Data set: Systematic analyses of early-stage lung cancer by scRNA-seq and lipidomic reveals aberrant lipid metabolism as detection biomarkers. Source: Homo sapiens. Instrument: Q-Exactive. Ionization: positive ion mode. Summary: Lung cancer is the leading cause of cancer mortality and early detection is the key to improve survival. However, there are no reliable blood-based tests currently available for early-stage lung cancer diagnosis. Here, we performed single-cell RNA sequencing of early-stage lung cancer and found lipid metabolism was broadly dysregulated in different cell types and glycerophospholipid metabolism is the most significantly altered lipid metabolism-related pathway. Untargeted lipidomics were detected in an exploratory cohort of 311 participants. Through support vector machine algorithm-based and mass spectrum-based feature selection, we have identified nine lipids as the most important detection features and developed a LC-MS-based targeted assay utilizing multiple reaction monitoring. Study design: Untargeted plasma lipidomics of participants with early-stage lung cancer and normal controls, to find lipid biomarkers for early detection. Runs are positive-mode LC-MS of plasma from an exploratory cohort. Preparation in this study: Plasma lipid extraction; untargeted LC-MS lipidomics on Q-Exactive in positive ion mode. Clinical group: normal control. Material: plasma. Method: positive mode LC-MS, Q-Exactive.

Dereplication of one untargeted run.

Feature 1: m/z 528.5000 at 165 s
57.071 / 374 "C4H9+"
59.061 / 330
71.086 / 489 "C5H11+"
85.102 / 346 "C6H13+"
88.113 / 154
101.060 / 185 "C5H9O2+"
102.129 / 73
111.044 / 168 "C6H7O2+"
116.144 / 999
129.055 / 208 "C6H9O3+"
147.065 / 119 "C6H11O4+"
311.258 / 185
329.270 / 74 "C19H37O4+"
511.472 / 104 "C32H63O4+ (loss of NH3)"
Interpretation: Ion formula C32H66NO4+; adduct and structure open. Class: Fatty Acyls. Confidence 0.93.

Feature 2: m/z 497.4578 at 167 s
57.071 / 895 "C4H9+"
59.061 / 441
71.086 / 999 "C5H11+"
85.102 / 676 "C6H13+"
88.113 / 141
99.118 / 95 "C7H15+"
101.060 / 537 "C5H9O2+"
102.128 / 114
111.045 / 419 "C6H7O2+"
113.133 / 90 "C8H17+"
129.055 / 488 "C6H9O3+"
147.066 / 321 "C6H11O4+"
297.242 / 181 "C18H33O3+"
311.259 / 145 "C19H35O3+"
Interpretation: Ion formula C31H61O4+; adduct and structure open. Class: Fatty Acyls. Confidence 0.99.

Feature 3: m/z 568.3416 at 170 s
60.082 / 42 "C3H10N+"
86.097 / 195 "C5H12N+"
104.108 / 23
125.000 / 111 "C2H6O4P+"
184.074 / 999
185.077 / 29
568.341 / 80 "C30H51NO7P+ precursor"
Interpretation: Lipid: LPC 22:6 (C30H50NO7P, [M+H]+).

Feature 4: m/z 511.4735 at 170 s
57.071 / 740 "C4H9+"
59.061 / 491
71.086 / 999 "C5H11+"
83.050 / 118 "C5H7O+"
85.102 / 732 "C6H13+"
88.113 / 136
91.932 / 133
99.118 / 71 "C7H15+"
101.060 / 386 "C5H9O2+"
111.045 / 352 "C6H7O2+"
113.133 / 87 "C8H17+"
129.055 / 457 "C6H9O3+"
147.066 / 340 "C6H11O4+"
311.258 / 270 "C19H35O3+"
Interpretation: Ion formula C32H63O4+; adduct and structure open. Class: Fatty Acyls. Confidence 0.99.

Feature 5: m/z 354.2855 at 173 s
59.050 / 223 "C3H7O+"
87.045 / 111 "C4H7O2+"
89.060 / 25
101.097 / 36
103.076 / 999 "C5H11O2+"
104.079 / 36
119.071 / 37
163.133 / 25
175.133 / 59 "C9H19O3+"
Interpretation: C17H40NO6+; most likely C17H36O6 as [M+NH4]+. No structure assigned. Class: Organooxygen compounds. Confidence 0.95.
Ranked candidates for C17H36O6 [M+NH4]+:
CCCCOCCOCCOCOCCOCCOCCCC, p=42%
not listed, p=58%

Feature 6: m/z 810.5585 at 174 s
57.071 / 212 "C4H9+"
59.061 / 126
71.086 / 343 "C5H11+"
87.045 / 251 "C4H7O2+"
89.060 / 999 "C4H9O2+"
91.932 / 79
103.040 / 74 "C4H7O3+"
121.065 / 125 "C8H9O+"
133.086 / 570 "C6H13O3+"
177.113 / 78 "C8H17O4+"
247.206 / 182 "C17H27O+"
291.233 / 240 "C19H31O2+"
793.520 / 143
810.553 / 337 "C41H80NO14+ precursor"
Interpretation: C41H80NO14+; most likely C41H76O14 as [M+NH4]+. No structure assigned. Class: Phenol ethers. Confidence 0.95.
Ranked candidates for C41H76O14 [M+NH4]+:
CCCCCCCCCc1ccc(OCCOCCOCCOCCOCCOCCOCCOCCOCCOCCOCCOCCOCCO)cc1, p=46%
CCCCCCC(C)(C)c1ccc(OCCOCCOCCOCCOCCOCCOCCOCCOCCOCCOCCOCCOCCO)cc1, p=7%
CCC(C)CCC(CC)c1ccc(OCCOCCOCCOCCOCCOCCOCCOCCOCCOCCOCCOCCOCCO)cc1, p=5%
CCCCCC(C)(CC)c1ccc(OCCOCCOCCOCCOCCOCCOCCOCCOCCOCCOCCOCCOCCO)cc1, p=4%
not listed, p=38%

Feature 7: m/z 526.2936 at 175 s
59.061 / 69
67.055 / 212 "C5H7+"
79.055 / 208 "C6H7+"
81.071 / 153 "C6H9+"
91.055 / 213 "C7H7+"
93.071 / 205 "C7H9+"
95.086 / 99 "C7H11+"
105.071 / 105 "C8H9+"
107.086 / 82 "C8H11+"
117.070 / 77 "C9H9+"
119.086 / 92 "C9H11+"
131.086 / 72 "C10H11+"
385.274 / 999
386.278 / 194
Interpretation: Fragments are those of a lysophosphatidylethanolamine. Mass fits LPE 22:6, C27H44NO7P, as [M+H]+. The chain is known only by its carbons and double bonds.

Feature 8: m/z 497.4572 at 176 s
57.071 / 839 "C4H9+"
59.061 / 496
71.086 / 999 "C5H11+"
85.102 / 697 "C6H13+"
88.113 / 115
89.060 / 119
91.932 / 141
101.060 / 434 "C5H9O2+"
111.045 / 431 "C6H7O2+"
129.055 / 521 "C6H9O3+"
147.066 / 422 "C6H11O4+"
147.081 / 121 "C10H11O+"
297.243 / 196 "C18H33O3+"
311.258 / 125 "C19H35O3+"
Interpretation: Ion formula C31H61O4+; adduct and structure open. Class: Fatty Acyls. Confidence 0.99.
